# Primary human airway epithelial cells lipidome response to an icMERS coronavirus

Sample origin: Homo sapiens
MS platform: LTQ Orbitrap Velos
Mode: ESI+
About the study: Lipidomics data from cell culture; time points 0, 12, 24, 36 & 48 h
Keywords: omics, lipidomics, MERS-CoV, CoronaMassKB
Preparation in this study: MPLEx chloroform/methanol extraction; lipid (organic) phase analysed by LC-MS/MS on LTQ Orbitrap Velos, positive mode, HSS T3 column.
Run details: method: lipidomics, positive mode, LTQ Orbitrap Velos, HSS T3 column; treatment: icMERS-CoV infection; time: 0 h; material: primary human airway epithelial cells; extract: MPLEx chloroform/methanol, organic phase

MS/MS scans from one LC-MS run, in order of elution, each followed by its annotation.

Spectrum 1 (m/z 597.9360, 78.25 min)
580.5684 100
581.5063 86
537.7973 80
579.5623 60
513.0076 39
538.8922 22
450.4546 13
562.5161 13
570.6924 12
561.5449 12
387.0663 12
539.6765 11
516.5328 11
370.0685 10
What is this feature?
No annotation.

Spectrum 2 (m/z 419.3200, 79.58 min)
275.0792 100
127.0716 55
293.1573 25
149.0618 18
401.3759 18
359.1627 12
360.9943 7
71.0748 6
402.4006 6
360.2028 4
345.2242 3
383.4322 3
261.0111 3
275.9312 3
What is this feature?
No confident match or formula.

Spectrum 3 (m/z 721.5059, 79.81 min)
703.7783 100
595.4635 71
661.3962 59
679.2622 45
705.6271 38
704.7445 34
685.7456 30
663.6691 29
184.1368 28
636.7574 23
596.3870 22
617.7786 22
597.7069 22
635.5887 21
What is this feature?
Unknown.

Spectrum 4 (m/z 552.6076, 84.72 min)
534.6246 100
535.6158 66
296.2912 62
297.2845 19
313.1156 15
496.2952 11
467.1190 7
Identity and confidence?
No annotation.

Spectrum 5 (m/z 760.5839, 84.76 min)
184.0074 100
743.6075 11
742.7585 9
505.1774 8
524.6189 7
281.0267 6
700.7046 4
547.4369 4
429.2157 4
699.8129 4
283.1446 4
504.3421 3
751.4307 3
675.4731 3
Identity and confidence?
Composition C42H83NO8P+; not identified further. Likely class: Glycerophospholipids. (p = 0.98)

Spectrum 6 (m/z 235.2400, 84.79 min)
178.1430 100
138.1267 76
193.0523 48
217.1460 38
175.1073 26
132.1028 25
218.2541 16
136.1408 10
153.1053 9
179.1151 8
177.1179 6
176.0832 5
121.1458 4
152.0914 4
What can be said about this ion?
No confident match or formula.

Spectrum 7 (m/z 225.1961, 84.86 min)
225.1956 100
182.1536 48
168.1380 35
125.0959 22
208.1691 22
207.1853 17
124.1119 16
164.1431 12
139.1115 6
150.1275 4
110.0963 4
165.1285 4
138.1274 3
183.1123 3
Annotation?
Likely formula C13H24N2O ([M+H]+, ion C13H25N2O+). (p = 0.79)

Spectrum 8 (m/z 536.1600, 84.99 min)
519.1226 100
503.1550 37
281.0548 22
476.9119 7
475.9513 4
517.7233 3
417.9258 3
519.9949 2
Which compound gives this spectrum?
Not annotated.

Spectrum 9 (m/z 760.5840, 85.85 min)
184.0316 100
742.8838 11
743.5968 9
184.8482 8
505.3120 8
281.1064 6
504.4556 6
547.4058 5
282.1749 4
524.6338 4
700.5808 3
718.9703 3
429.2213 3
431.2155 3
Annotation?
Composition C42H83NO8P+; not identified further. Likely class: Glycerophospholipids. (p = 0.98)
